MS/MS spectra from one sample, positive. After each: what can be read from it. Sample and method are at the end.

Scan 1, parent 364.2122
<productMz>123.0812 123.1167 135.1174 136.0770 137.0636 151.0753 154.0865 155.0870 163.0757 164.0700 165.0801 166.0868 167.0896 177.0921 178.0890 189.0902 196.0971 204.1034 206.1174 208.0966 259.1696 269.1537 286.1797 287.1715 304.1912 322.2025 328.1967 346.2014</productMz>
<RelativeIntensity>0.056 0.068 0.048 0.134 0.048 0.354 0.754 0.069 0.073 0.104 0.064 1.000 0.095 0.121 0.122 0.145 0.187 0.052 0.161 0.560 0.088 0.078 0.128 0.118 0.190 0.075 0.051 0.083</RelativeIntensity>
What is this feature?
Likely formula C20H29NO5 ([M+H]+, ion C20H30NO5+). Estimated probability 0.85. RT 309 s.
Peak formulas, by exact mass: 123.0812: C8H11O+; 123.1167: C9H15+; 135.1174: C10H15+; 136.0770: C8H10NO+; 151.0753: C9H11O2+; 154.0865: C8H12NO2+; 163.0757: C10H11O2+; 164.0700: C9H10NO2+; 166.0868: C9H12NO2+; 177.0921: C11H13O2+; 189.0902: C12H13O2+; 196.0971: C10H14NO3+; 204.1034: C12H14NO2+; 206.1174: C12H16NO2+; 208.0966: C11H14NO3+; 259.1696: C17H23O2+; 269.1537: C18H21O2+ loss of C2H9NO3; 286.1797: C18H24NO2+ loss of C2H6O3; 304.1912: C18H26NO3+ loss of C2H4O2; 322.2025: C18H28NO4+ loss of C2H2O; 346.2014: C20H28NO4+ loss of H2O

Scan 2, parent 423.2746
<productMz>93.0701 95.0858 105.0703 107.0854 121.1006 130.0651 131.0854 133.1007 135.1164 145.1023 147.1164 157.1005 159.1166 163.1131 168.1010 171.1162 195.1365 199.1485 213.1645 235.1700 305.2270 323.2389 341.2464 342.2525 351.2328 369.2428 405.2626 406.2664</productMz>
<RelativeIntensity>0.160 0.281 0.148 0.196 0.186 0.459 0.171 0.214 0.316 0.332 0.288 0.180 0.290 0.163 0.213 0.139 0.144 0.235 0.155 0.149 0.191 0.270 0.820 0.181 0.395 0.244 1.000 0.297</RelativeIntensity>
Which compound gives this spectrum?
Likely formula C24H38O6 ([M+H]+, ion C24H39O6+). Estimated probability 0.92. RT 314 s.
Peak formulas, by exact mass: 93.0701: C7H9+; 95.0858: C7H11+; 105.0703: C8H9+; 107.0854: C8H11+; 121.1006: C9H13+; 131.0854: C10H11+; 133.1007: C10H13+; 135.1164: C10H15+; 145.1023: C11H13+; 147.1164: C11H15+; 157.1005: C12H13+; 159.1166: C12H15+; 163.1131: C11H15O+; 171.1162: C13H15+; 195.1365: C12H19O2+; 199.1485: C15H19+; 213.1645: C16H21+; 235.1700: C15H23O2+; 305.2270: C23H29+; 323.2389: C23H31O+; 341.2464: C23H33O2+ loss of CH6O4; 351.2328: C24H31O2+ loss of H8O4; 369.2428: C24H33O3+ loss of 3 H2O; 405.2626: C24H37O5+ loss of H2O

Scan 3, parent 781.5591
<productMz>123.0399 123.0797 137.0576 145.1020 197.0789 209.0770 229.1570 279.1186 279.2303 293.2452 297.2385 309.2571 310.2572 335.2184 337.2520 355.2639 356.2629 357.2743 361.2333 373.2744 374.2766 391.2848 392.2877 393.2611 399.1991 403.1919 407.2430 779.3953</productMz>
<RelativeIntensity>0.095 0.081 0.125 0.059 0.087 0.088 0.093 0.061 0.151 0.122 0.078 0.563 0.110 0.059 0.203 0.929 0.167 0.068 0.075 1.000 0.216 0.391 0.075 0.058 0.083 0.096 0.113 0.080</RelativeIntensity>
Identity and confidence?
The ion is C48H77O8+. Estimated probability 1.00. RT 347 s.
Peak formulas, by exact mass: 123.0797: C8H11O+; 145.1020: C11H13+; 197.0789: C10H13O4+; 229.1570: C16H21O+; 279.1186: C22H15+; 279.2303: C18H31O2+; 293.2452: C19H33O2+; 309.2571: C23H33+; 335.2184: C20H31O4+; 337.2520: C24H33O+; 355.2639: C24H35O2+; 361.2333: C22H33O4+; 373.2744: C24H37O3+; 391.2848: C24H39O4+; 399.1991: C20H31O8+; 403.1919: C26H27O4+; 407.2430: C23H35O6+

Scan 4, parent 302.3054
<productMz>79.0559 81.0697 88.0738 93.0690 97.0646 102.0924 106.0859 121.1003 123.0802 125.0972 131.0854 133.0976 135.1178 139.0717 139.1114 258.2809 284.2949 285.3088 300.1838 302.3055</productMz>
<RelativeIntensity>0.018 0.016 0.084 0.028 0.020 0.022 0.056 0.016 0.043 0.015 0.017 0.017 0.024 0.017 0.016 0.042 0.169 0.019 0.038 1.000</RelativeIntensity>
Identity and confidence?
The ion is C18H40NO2+. Estimated probability 0.97. RT 357 s.
Peak formulas, by exact mass: 81.0697: C6H9+; 93.0690: C7H9+; 97.0646: C6H9O+; 121.1003: C9H13+; 125.0972: C8H13O+; 135.1178: C10H15+; 139.1114: C9H15O+; 258.2809: C16H36NO+ loss of C2H4O; 284.2949: C18H38NO+ loss of H2O; 302.3055: precursor

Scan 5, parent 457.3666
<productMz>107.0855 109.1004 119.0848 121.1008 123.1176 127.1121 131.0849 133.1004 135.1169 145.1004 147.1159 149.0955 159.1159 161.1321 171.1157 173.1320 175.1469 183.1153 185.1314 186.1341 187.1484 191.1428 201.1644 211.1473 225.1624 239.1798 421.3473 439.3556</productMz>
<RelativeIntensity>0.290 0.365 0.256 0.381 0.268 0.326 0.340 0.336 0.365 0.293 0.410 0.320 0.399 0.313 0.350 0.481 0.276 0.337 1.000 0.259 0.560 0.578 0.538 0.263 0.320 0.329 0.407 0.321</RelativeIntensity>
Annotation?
The ion is C30H49O3+. Estimated probability 1.00. RT 369 s.
Peak formulas, by exact mass: 107.0855: C8H11+; 109.1004: C8H13+; 119.0848: C9H11+; 121.1008: C9H13+; 123.1176: C9H15+; 127.1121: C8H15O+; 131.0849: C10H11+; 133.1004: C10H13+; 135.1169: C10H15+; 145.1004: C11H13+; 147.1159: C11H15+; 149.0955: C10H13O+; 159.1159: C12H15+; 161.1321: C12H17+; 171.1157: C13H15+; 173.1320: C13H17+; 175.1469: C13H19+; 183.1153: C14H15+; 185.1314: C14H17+; 187.1484: C14H19+; 191.1428: C13H19O+; 201.1644: C15H21+; 211.1473: C16H19+; 225.1624: C17H21+; 239.1798: C18H23+; 421.3473: C30H45O+ loss of 2 H2O; 439.3556: C30H47O2+ loss of H2O

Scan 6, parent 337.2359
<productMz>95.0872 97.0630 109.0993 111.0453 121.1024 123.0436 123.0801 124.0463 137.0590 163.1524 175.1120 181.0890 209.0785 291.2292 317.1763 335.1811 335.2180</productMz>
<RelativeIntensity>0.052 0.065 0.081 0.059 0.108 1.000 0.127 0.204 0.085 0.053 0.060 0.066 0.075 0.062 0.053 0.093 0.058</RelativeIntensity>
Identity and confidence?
Likely formula C20H32O4 ([M+H]+, ion C20H33O4+). Estimated probability 0.94. RT 378 s.
Peak formulas, by exact mass: 97.0630: C6H9O+; 111.0453: C6H7O2+; 121.1024: C9H13+; 123.0436: C7H7O2+; 123.0801: C8H11O+; 137.0590: C8H9O2+; 175.1120: C12H15O+; 209.0785: C11H13O4+; 291.2292: C19H31O2+ loss of CH2O2

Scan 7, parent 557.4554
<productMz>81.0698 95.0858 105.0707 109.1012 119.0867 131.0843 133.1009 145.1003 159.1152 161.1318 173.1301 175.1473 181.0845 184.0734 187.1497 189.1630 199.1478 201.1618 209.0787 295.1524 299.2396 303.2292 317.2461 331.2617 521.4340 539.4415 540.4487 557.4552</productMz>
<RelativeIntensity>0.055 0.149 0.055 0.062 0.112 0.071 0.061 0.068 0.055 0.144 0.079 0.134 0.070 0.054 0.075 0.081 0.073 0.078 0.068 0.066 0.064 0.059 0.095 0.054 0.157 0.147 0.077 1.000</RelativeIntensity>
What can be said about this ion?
Formula only (level 4): ion C36H61O4+; adduct uncertain. RT 397 s.
Peak formulas, by exact mass: 81.0698: C6H9+; 95.0858: C7H11+; 105.0707: C8H9+; 109.1012: C8H13+; 119.0867: C9H11+; 131.0843: C10H11+; 133.1009: C10H13+; 145.1003: C11H13+; 159.1152: C12H15+; 161.1318: C12H17+; 175.1473: C13H19+; 181.0845: C10H13O3+; 187.1497: C14H19+; 189.1630: C14H21+; 199.1478: C15H19+; 201.1618: C15H21+; 209.0787: C11H13O4+; 299.2396: C21H31O+; 303.2292: C20H31O2+; 317.2461: C21H33O2+; 331.2617: C22H35O2+; 521.4340: C36H57O2+ loss of 2 H2O; 539.4415: C36H59O3+ loss of H2O; 557.4552: precursor

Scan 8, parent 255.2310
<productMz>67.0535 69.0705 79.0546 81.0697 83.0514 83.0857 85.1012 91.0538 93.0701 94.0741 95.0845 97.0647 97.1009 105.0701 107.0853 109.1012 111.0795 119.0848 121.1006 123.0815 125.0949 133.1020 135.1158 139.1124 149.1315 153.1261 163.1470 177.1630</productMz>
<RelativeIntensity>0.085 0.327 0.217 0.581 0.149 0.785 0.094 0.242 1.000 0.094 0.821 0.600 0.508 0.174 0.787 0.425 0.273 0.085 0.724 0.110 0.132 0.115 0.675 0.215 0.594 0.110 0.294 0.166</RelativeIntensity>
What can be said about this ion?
The ion is C16H31O2+. Estimated probability 1.00. RT 399 s.
Peak formulas, by exact mass: 67.0535: C5H7+; 69.0705: C5H9+; 79.0546: C6H7+; 81.0697: C6H9+; 83.0857: C6H11+; 85.1012: C6H13+; 91.0538: C7H7+; 93.0701: C7H9+; 95.0845: C7H11+; 97.0647: C6H9O+; 97.1009: C7H13+; 105.0701: C8H9+; 107.0853: C8H11+; 109.1012: C8H13+; 111.0795: C7H11O+; 119.0848: C9H11+; 121.1006: C9H13+; 123.0815: C8H11O+; 125.0949: C8H13O+; 133.1020: C10H13+; 135.1158: C10H15+; 139.1124: C9H15O+; 153.1261: C10H17O+; 177.1630: C13H21+ loss of C3H10O2

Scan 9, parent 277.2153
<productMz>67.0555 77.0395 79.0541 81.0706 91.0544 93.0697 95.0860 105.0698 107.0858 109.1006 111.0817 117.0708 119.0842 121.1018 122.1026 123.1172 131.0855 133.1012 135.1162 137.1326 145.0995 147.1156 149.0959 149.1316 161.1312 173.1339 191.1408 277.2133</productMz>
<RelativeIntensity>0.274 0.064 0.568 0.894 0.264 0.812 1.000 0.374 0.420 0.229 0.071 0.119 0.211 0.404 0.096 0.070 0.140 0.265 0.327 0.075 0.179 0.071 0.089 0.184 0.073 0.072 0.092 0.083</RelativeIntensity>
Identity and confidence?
The ion is C18H29O2+. Class: Fatty Acyls. Estimated probability 1.00. RT 401 s.
Peak formulas, by exact mass: 67.0555: C5H7+; 77.0395: C6H5+; 79.0541: C6H7+; 81.0706: C6H9+; 91.0544: C7H7+; 93.0697: C7H9+; 95.0860: C7H11+; 105.0698: C8H9+; 107.0858: C8H11+; 109.1006: C8H13+; 111.0817: C7H11O+; 117.0708: C9H9+; 119.0842: C9H11+; 121.1018: C9H13+; 123.1172: C9H15+; 131.0855: C10H11+; 133.1012: C10H13+; 135.1162: C10H15+; 137.1326: C10H17+; 145.0995: C11H13+; 147.1156: C11H15+; 149.0959: C10H13O+; 149.1316: C11H17+; 161.1312: C12H17+; 173.1339: C13H17+; 277.2133: precursor

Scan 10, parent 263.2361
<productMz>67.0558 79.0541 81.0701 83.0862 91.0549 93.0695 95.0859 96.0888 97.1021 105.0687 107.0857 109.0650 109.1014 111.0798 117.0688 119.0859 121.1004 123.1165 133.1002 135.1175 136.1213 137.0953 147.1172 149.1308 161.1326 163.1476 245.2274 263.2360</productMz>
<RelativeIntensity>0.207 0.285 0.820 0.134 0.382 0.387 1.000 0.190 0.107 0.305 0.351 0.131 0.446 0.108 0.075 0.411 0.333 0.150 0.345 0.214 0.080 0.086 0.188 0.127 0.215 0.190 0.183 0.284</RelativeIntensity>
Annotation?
The ion is C18H31O+. Estimated probability 1.00. RT 403 s.
Peak formulas, by exact mass: 67.0558: C5H7+; 79.0541: C6H7+; 81.0701: C6H9+; 83.0862: C6H11+; 91.0549: C7H7+; 93.0695: C7H9+; 95.0859: C7H11+; 97.1021: C7H13+; 105.0687: C8H9+; 107.0857: C8H11+; 109.0650: C7H9O+; 109.1014: C8H13+; 111.0798: C7H11O+; 117.0688: C9H9+; 119.0859: C9H11+; 121.1004: C9H13+; 123.1165: C9H15+; 133.1002: C10H13+; 135.1175: C10H15+; 137.0953: C9H13O+; 147.1172: C11H15+; 149.1308: C11H17+; 161.1326: C12H17+; 163.1476: C12H19+; 245.2274: C18H29+ loss of H2O; 263.2360: precursor

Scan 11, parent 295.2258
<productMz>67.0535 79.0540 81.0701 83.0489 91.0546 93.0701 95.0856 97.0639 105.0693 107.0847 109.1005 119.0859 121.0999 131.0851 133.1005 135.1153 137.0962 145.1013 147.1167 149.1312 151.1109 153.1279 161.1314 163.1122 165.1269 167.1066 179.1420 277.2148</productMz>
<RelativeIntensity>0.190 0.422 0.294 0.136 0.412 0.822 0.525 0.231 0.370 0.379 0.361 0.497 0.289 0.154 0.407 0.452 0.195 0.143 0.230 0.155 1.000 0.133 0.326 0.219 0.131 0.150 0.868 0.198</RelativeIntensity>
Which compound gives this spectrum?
The ion is C18H31O3+. Estimated probability 1.00. RT 405 s.
Peak formulas, by exact mass: 67.0535: C5H7+; 79.0540: C6H7+; 81.0701: C6H9+; 83.0489: C5H7O+; 91.0546: C7H7+; 93.0701: C7H9+; 95.0856: C7H11+; 97.0639: C6H9O+; 105.0693: C8H9+; 107.0847: C8H11+; 109.1005: C8H13+; 119.0859: C9H11+; 121.0999: C9H13+; 131.0851: C10H11+; 133.1005: C10H13+; 135.1153: C10H15+; 137.0962: C9H13O+; 145.1013: C11H13+; 147.1167: C11H15+; 149.1312: C11H17+; 151.1109: C10H15O+; 153.1279: C10H17O+; 161.1314: C12H17+; 163.1122: C11H15O+; 165.1269: C11H17O+; 167.1066: C10H15O2+; 179.1420: C12H19O+; 277.2148: C18H29O2+ loss of H2O

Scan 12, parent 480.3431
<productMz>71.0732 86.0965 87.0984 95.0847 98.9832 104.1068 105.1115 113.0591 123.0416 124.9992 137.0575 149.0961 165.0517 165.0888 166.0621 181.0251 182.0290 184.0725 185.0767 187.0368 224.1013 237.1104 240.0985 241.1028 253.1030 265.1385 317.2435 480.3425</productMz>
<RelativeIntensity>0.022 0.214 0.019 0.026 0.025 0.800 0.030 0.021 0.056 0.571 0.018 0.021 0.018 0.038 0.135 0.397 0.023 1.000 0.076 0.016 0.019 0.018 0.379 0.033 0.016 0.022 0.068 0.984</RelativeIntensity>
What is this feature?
Likely formula C24H50NO6P ([M+H]+, ion C24H51NO6P+). Estimated probability 0.98. RT 410 s.
Peak formulas, by exact mass: 86.0965: C5H12N+; 104.1068: C5H14NO+; 124.9992: C2H6O4P+; 166.0621: C5H13NO3P+; 181.0251: C5H10O5P+; 184.0725: C5H15NO4P+; 240.0985: C8H19NO5P+; 480.3425: precursor

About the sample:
Species: Mus musculus
Acquired on: maXis
Preparation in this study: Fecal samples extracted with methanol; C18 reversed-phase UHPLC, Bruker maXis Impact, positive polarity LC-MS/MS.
Material: feces
Method: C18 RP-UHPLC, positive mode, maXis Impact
Extract: methanol
Dataset: SEED Mouse Fecal
